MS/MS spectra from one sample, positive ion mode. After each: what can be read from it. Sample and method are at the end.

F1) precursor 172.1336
1. 91.0545 → 5 [C7H7+ (loss of C2H11NO2)]
2. 97.1016 → 4 [C7H13+ (loss of C2H5NO2)]
3. 109.1014 → 57 [C8H13+ (loss of CH5NO2)]
4. 110.1025 → 5
5. 111.0846 → 5
6. 125.0978 → 7
7. 135.0805 → 6
8. 137.0975 → 17 [C9H13O+ (loss of H2O + NH3)]
9. 153.0935 → 8
10. 155.1065 → 100 [C9H15O2+ (loss of NH3)]
11. 156.1103 → 7
-> The ion is C9H18NO2+. Eluted at 265 s.

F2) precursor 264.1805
1. 89.0246 → 39 [C3H5O3+ (loss of C9H21NO2)]
2. 97.1011 → 7 [C7H13+ (loss of C5H13NO5)]
3. 100.0107 → 7
4. 109.1011 → 18 [C8H13+ (loss of C4H13NO5)]
5. 115.0799 → 10
6. 135.0788 → 15
7. 135.1158 → 7 [C10H15+ (loss of C2H11NO5)]
8. 145.0850 → 23 [C7H13O3+ (loss of C5H13NO2)]
9. 146.0908 → 11
10. 151.1093 → 8
11. 155.1130 → 13
12. 159.1149 → 11
13. 161.1316 → 12
14. 173.0815 → 93
15. 173.1143 → 17
16. 174.0899 → 14
17. 177.1660 → 11
18. 191.0911 → 15 [C8H15O5+ (loss of C4H11N)]
19. 201.1436 → 7
20. 245.0719 → 6
21. 247.1529 → 100 [C12H23O5+ (loss of NH3)]
22. 248.1611 → 15
-> The ion is C12H26NO5+. This ion alone may not settle the call. Eluted at 300 s.

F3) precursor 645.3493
1. 109.0637 → 16
2. 189.1108 → 27
3. 227.1279 → 100
4. 245.1380 → 31
5. 316.2799 → 19 [C19H36F2N+]
6. 317.1647 → 15
7. 369.2253 → 22
8. 383.2092 → 15
9. 387.2249 → 28
10. 401.2132 → 25
11. 421.2204 → 17
12. 439.2373 → 44
13. 459.2650 → 17
14. 609.3306 → 50 [C32H40F3N8O+ (loss of 2 H2O)]
15. 610.3348 → 20
16. 611.3710 → 26
17. 625.3796 → 14
18. 627.3355 → 21 [C32H42F3N8O2+ (loss of H2O)]
19. 629.3589 → 41
20. 642.3589 → 23
21. 643.3112 → 16
22. 643.3679 → 39
-> Formula C32H43F3N8O3 ([M+H]+), rings plus double bonds: 14. No structure assigned. Eluted at 311 s.

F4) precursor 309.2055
1. 117.0678 → 8
2. 117.0919 → 24 [C6H13O2+ (loss of C12H16O2)]
3. 129.0933 → 7
4. 159.1178 → 10 [C12H15+ (loss of C6H14O4)]
5. 163.0766 → 8 [C10H11O2+ (loss of C8H18O2)]
6. 163.1103 → 14
7. 165.0906 → 10 [C10H13O2+ (loss of C8H16O2)]
8. 167.1073 → 9 [C10H15O2+ (loss of C8H14O2)]
9. 171.1173 → 10
10. 181.1245 → 8
11. 189.1187 → 16
12. 251.1613 → 9
13. 263.0788 → 10
14. 263.2093 → 12
15. 273.1855 → 16 [C18H25O2+ (loss of 2 H2O)]
16. 275.1992 → 13
17. 291.1943 → 100 [C18H27O3+ (loss of H2O)]
18. 292.2041 → 17 [C18H28O3+•]
19. 293.2108 → 13
20. 307.1541 → 9
21. 307.1930 → 9
22. 309.2071 → 38 [C18H29O4+ precursor]
-> The ion is C18H29O4+. Eluted at 325 s.

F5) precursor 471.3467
1. 91.0546 → 7 [C7H7+]
2. 109.1030 → 9
3. 135.0805 → 7 [C9H11O+]
4. 137.1291 → 10
5. 222.1559 → 8
6. 249.1874 → 13
7. 259.1649 → 8
8. 271.2081 → 10 [C19H27O+]
9. 315.1612 → 8 [C19H23O4+ (loss of C11H24)]
10. 417.3140 → 8 [C30H41O+ (loss of 3 H2O)]
11. 425.3411 → 11 [C29H45O2+ (loss of CH2O2)]
12. 435.2690 → 13
13. 435.3258 → 15 [C30H43O2+ (loss of 2 H2O)]
14. 436.3461 → 11
15. 437.2970 → 13
16. 438.3186 → 9
17. 451.3195 → 8
18. 453.3356 → 76 [C30H45O3+ (loss of H2O)]
19. 454.3416 → 31
20. 455.3299 → 8
21. 469.3264 → 10
22. 471.3479 → 100 [C30H47O4+ precursor]
-> The ion is C30H47O4+. Eluted at 347 s.

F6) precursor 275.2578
1. 85.1018 → 16 [C6H13+ (loss of C10H22O3)]
2. 89.0599 → 38
3. 107.0711 → 100 [C4H11O3+ (loss of C12H24)]
4. 108.0745 → 6
5. 111.0420 → 7
6. 113.1348 → 9
7. 123.0836 → 8
8. 126.1013 → 5
9. 128.1512 → 5
10. 133.0626 → 8
11. 137.1282 → 5
12. 141.0906 → 8
13. 145.1034 → 10
14. 147.1153 → 7
15. 155.0643 → 6
16. 193.1245 → 8
17. 239.1847 → 5
18. 241.2254 → 6
19. 244.1313 → 6
20. 255.2142 → 6
21. 257.2133 → 9
22. 273.1678 → 5
-> Likely formula C16H34O3 ([M+H]+, ion C16H35O3+). Likely class: Organooxygen compounds. Eluted at 353 s.
Possible structures for C16H34O3 [M+H]+ (probability): 2-(2-dodecoxyethoxy)ethanol, CCCCCCCCCCCCOCCOCCO (0.44); not listed (0.56)

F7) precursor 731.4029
1. 213.1121 → 4
2. 227.1265 → 6
3. 258.2767 → 4
4. 293.2126 → 3
5. 297.2396 → 100 [C16H34NaO3+]
6. 298.2440 → 12
7. 377.1962 → 32
8. 378.1980 → 7
9. 401.2177 → 4
-> The ion is C32H68NaO12S2+. Likely class: Organic sulfuric acids and derivatives. Eluted at 356 s.
Possible structures for C16H34O6S [2M+Na]+ (probability): 2-(2-dodecoxyethoxy)ethyl hydrogen sulfate, CCCCCCCCCCCCOCCOCCOS(=O)(=O)O (0.30); not listed (0.70)

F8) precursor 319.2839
1. 85.1008 → 8 [C6H13+]
2. 89.0599 → 31
3. 90.0614 → 3
4. 99.1175 → 6 [C7H15+]
5. 107.0717 → 13 [C4H11O3+]
6. 113.1336 → 3
7. 133.0856 → 37
8. 151.0970 → 100 [C6H15O4+ (loss of C12H24)]
9. 152.1029 → 9
10. 257.2511 → 3
11. 319.2839 → 61 [C18H39O4+ precursor]
-> The ion is C18H39O4+. Likely class: Organooxygen compounds. Eluted at 358 s.

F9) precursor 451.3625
1. 85.1014 → 4 [C6H13+]
2. 89.0597 → 24
3. 99.1180 → 4 [C7H15+]
4. 133.0861 → 51
5. 137.0958 → 4 [C9H13O+]
6. 169.1964 → 7 [C12H25+]
7. 177.1113 → 24
8. 213.2219 → 9 [C14H29O+]
9. 239.1498 → 8 [C10H23O6+]
10. 257.2471 → 27 [C16H33O2+ (loss of C8H18O5)]
11. 283.1752 → 38 [C12H27O7+ (loss of C12H24)]
12. 284.1780 → 6
13. 301.2761 → 12 [C18H37O3+ (loss of C6H14O4)]
14. 302.2803 → 4
15. 331.1423 → 6
16. 335.2075 → 5
17. 363.3076 → 8
18. 435.2891 → 4
19. 435.3221 → 4
20. 449.2515 → 6
21. 449.2895 → 8
22. 451.3633 → 100 [C24H51O7+ precursor]
-> Likely formula C24H50O7 ([M+H]+, ion C24H51O7+). Likely class: Organooxygen compounds. Eluted at 375 s.
Possible structures for C24H50O7 [M+H]+ (probability): Hexaethylene glycol monododecyl ether, CCCCCCCCCCCCOCCOCCOCCOCCOCCOCCO (0.46); not listed (0.54)

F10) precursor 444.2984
1. 89.0596 → 7 [C4H9O2+]
2. 133.0862 → 7 [C6H13O3+]
3. 151.0964 → 21 [C6H15O4+]
4. 347.3153 → 100 [C20H43O4+ (loss of H3NO3S)]
5. 348.3189 → 23
6. 364.3416 → 16
7. 425.3247 → 5
-> Likely formula C20H42O7S ([M+NH4]+, ion C20H46NO7S+). Likely class: Organic sulfuric acids and derivatives. Eluted at 409 s.
Possible structures for C20H42O7S [M+NH4]+ (probability): 2-[2-(2-tetradecoxyethoxy)ethoxy]ethyl hydrogen sulfate, CCCCCCCCCCCCCCOCCOCCOCCOS(=O)(=O)O (0.50); not listed (0.50)

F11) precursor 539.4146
1. 89.0598 → 24 [C4H9O2+]
2. 117.0909 → 4 [C6H13O2+]
3. 133.0866 → 53 [C6H13O3+]
4. 134.0897 → 5
5. 169.1956 → 6 [C12H25+]
6. 177.1128 → 34 [C8H17O4+]
7. 178.1185 → 4
8. 213.2209 → 8 [C14H29O+]
9. 221.1397 → 9 [C10H21O5+]
10. 239.1477 → 3 [C10H23O6+]
11. 257.2478 → 27 [C16H33O2+]
12. 258.2502 → 4
13. 283.1740 → 6 [C12H27O7+]
14. 301.2752 → 15 [C18H37O3+]
15. 327.2031 → 6 [C14H31O8+]
16. 340.3198 → 4
17. 371.2282 → 21 [C16H35O9+ (loss of C12H24)]
18. 372.2338 → 4
19. 451.3615 → 4 [C24H51O7+ (loss of C4H8O2)]
20. 495.3941 → 4
21. 537.3828 → 4
22. 539.4170 → 100 [C28H59O9+ precursor]
-> Likely formula C28H58O9 ([M+H]+, ion C28H59O9+). Likely class: Organooxygen compounds. Eluted at 411 s.
Possible structures for C28H58O9 [M+H]+ (probability): Octaethylene glycol monododecyl ether, CCCCCCCCCCCCOCCOCCOCCOCCOCCOCCOCCOCCO (0.50); not listed (0.50)

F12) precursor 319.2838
1. 85.1012 → 3
2. 89.0598 → 40
3. 99.1172 → 5 [C7H15+]
4. 107.0695 → 6 [C4H11O3+]
5. 133.0859 → 32
6. 145.0885 → 5
7. 151.0960 → 100 [C6H15O4+ (loss of C12H24)]
8. 152.0992 → 8
9. 169.1959 → 6 [C12H25+ (loss of C6H14O4)]
10. 213.2218 → 5 [C14H29O+ (loss of C4H10O3)]
11. 257.2461 → 3
12. 319.2837 → 51 [C18H39O4+ precursor]
-> The ion is C18H39O4+. Likely class: Organooxygen compounds. Eluted at 414 s.

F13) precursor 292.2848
1. 89.0592 → 10
2. 107.0704 → 58 [C4H11O3+ (loss of C12H27N)]
3. 275.2582 → 100 [C16H35O3+ (loss of NH3)]
4. 276.2606 → 11
-> Likely formula C16H34O3 ([M+NH4]+, ion C16H38NO3+). Eluted at 416 s.
Possible structures for C16H34O3 [M+NH4]+ (probability): 2-(2-dodecoxyethoxy)ethanol, CCCCCCCCCCCCOCCOCCO (0.46); 2-[2-(10-methylundecoxy)ethoxy]ethanol, CC(C)CCCCCCCCCOCCOCCO (0.03); not listed (0.51)

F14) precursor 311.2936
1. 85.1011 → 15 [C6H13+]
2. 95.0867 → 25 [C7H11+]
3. 97.1013 → 35 [C7H13+]
4. 101.0583 → 15
5. 111.0799 → 12 [C7H11O+]
6. 111.1166 → 13 [C8H15+]
7. 121.0993 → 18
8. 123.1101 → 18
9. 149.1318 → 11 [C11H17+ (loss of C9H22O2)]
10. 153.1258 → 13
11. 163.1480 → 16 [C12H19+ (loss of C8H20O2)]
12. 167.1437 → 12 [C11H19O+ (loss of C9H20O)]
13. 171.1378 → 11 [C10H19O2+ (loss of C10H20)]
14. 185.1523 → 19
15. 195.1811 → 13
16. 199.1676 → 17
17. 209.1856 → 12
18. 241.2143 → 11
19. 275.2726 → 38 [C20H35+ (loss of 2 H2O)]
20. 293.2843 → 100 [C20H37O+ (loss of H2O)]
21. 294.2837 → 44
22. 295.1873 → 14
-> The ion is C20H39O2+. Eluted at 435 s.

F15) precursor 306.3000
1. 89.0617 → 7
2. 95.0861 → 4
3. 107.0703 → 83 [C4H11O3+ (loss of C13H29N)]
4. 108.0712 → 4
5. 261.2238 → 3
6. 289.2737 → 100 [C17H37O3+ (loss of NH3)]
7. 290.2761 → 13
-> Likely formula C17H36O3 ([M+NH4]+, ion C17H40NO3+). Eluted at 437 s.
Possible structures for C17H36O3 [M+NH4]+ (probability): 2-(2-tridecoxyethoxy)ethanol, CCCCCCCCCCCCCOCCOCCO (0.28); 2-[2-(11-methyldodecoxy)ethoxy]ethanol, CC(C)CCCCCCCCCCOCCOCCO (0.05); CCC(C)CCCCCCCCCOCCOCCO (in silico) (0.03); not listed (0.64)

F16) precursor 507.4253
1. 89.0602 → 31
2. 97.0994 → 5
3. 99.1180 → 3 [C7H15+]
4. 107.0690 → 3
5. 133.0866 → 44
6. 134.0883 → 5
7. 155.1820 → 3
8. 177.1126 → 21
9. 178.1133 → 3
10. 195.1204 → 5
11. 221.1376 → 4
12. 225.2551 → 5
13. 269.2858 → 4 [C18H37O+]
14. 283.1743 → 35 [C12H27O7+]
15. 284.1769 → 5
16. 313.3060 → 14
17. 314.3166 → 3
18. 357.3387 → 8 [C22H45O3+ (loss of C6H14O4)]
19. 425.3666 → 3 [C26H49O4+ (loss of C2H10O3)]
20. 463.3994 → 6 [C26H55O6+ (loss of C2H4O)]
21. 505.3312 → 10
22. 507.4240 → 100 [C28H59O7+ precursor]
-> Likely formula C28H58O7 ([M+H]+, ion C28H59O7+). Likely class: Organooxygen compounds. Eluted at 493 s.
Possible structures for C28H58O7 [M+H]+ (probability): CCCCCCCCCCCCCCCCOCCOCCOCCOCCOCCOCCO (0.38); not listed (0.62)

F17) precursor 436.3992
1. 89.0594 → 3
2. 133.0860 → 6
3. 177.1130 → 3
4. 195.1235 → 11 [C8H19O5+]
5. 419.3730 → 100 [C24H51O5+ (loss of NH3)]
6. 420.3757 → 25
7. 436.4028 → 3 [C24H54NO5+ precursor]
-> Likely formula C24H50O5 ([M+NH4]+, ion C24H54NO5+). Likely class: Organooxygen compounds. Eluted at 497 s.
Possible structures for C24H50O5 [M+NH4]+ (probability): 2-[2-[2-(2-hexadecoxyethoxy)ethoxy]ethoxy]ethanol, CCCCCCCCCCCCCCCCOCCOCCOCCOCCO (0.50); not listed (0.50)

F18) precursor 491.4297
1. 85.1034 → 4
2. 89.0600 → 16
3. 99.1152 → 2
4. 111.1174 → 6 [C8H15+]
5. 133.0852 → 33
6. 134.0907 → 3
7. 151.0981 → 5
8. 177.1129 → 13
9. 177.1412 → 2
10. 195.1227 → 4 [C8H19O5+]
11. 209.1158 → 2
12. 221.1405 → 3
13. 221.1931 → 2
14. 239.1489 → 23 [C10H23O6+]
15. 240.1532 → 4
16. 297.3108 → 3
17. 341.3422 → 3 [C22H45O2+ (loss of C6H14O4)]
18. 385.3730 → 2
19. 489.2980 → 2
20. 489.3483 → 5
21. 489.3836 → 2
22. 491.4303 → 100 [C28H59O6+ precursor]
-> Likely formula C28H58O6 ([M+H]+, ion C28H59O6+). Likely class: Organooxygen compounds. Eluted at 535 s.
Possible structures for C28H58O6 [M+H]+ (probability): 2-[2-[2-[2-(2-octadecoxyethoxy)ethoxy]ethoxy]ethoxy]ethanol, CCCCCCCCCCCCCCCCCCOCCOCCOCCOCCOCCO (0.46); not listed (0.54)

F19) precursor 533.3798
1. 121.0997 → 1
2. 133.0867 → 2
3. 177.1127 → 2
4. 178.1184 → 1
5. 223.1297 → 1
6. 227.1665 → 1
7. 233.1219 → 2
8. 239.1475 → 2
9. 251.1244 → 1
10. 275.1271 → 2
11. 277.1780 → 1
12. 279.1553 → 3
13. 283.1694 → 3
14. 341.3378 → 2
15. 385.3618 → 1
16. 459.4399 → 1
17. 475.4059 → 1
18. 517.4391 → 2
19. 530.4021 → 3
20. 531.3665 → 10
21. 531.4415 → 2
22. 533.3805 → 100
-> No confident match or formula. Eluted at 539 s.

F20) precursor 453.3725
1. 95.0873 → 14
2. 109.1011 → 16 [C8H13+]
3. 123.1187 → 18
4. 137.1320 → 41 [C10H17+]
5. 149.1294 → 7
6. 177.1611 → 7
7. 179.1779 → 10
8. 187.1485 → 12 [C14H19+]
9. 189.1644 → 8 [C14H21+]
10. 191.1761 → 12
11. 201.1607 → 18
12. 203.1812 → 35 [C15H23+]
13. 205.1939 → 9 [C15H25+]
14. 213.1630 → 13 [C16H21+]
15. 215.1770 → 19
16. 243.2110 → 16 [C18H27+]
17. 244.2135 → 7
18. 263.1988 → 7
19. 303.2431 → 10
20. 393.3509 → 81 [C29H45+ (loss of C2H4O2)]
21. 394.3534 → 19
22. 453.3736 → 100 [C31H49O2+ precursor]
-> The ion is C31H49O2+. Likely class: Prenol lipids. Eluted at 567 s.

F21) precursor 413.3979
1. 95.0842 → 4
2. 97.1015 → 5 [C7H13+]
3. 111.1199 → 4
4. 113.1331 → 34 [C8H17+]
5. 125.0957 → 7 [C8H13O+]
6. 135.1180 → 10 [C10H15+]
7. 157.1220 → 4 [C9H17O2+]
8. 165.1646 → 4
9. 171.1387 → 5 [C10H19O2+]
10. 177.1614 → 4
11. 199.1698 → 7 [C12H23O2+]
12. 209.1897 → 7 [C14H25O+]
13. 213.1846 → 4 [C13H25O2+]
14. 214.1855 → 5
15. 227.2001 → 5 [C14H27O2+ (loss of C12H26O)]
16. 247.2426 → 14
17. 265.2528 → 60
18. 266.2555 → 13
19. 283.2625 → 100 [C18H35O2+ (loss of C8H18O)]
20. 284.2636 → 10
21. 395.3826 → 6
22. 411.3617 → 17
-> Likely formula C26H52O3 ([M+H]+, ion C26H53O3+). Likely class: Fatty Acyls. Eluted at 570 s.

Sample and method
Organism listed for the study: Homo sapiens
Instrument: maXis
Preparation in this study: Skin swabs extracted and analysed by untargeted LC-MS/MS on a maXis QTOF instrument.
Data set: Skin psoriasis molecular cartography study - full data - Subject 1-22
Tags: Skin, Psoriasis
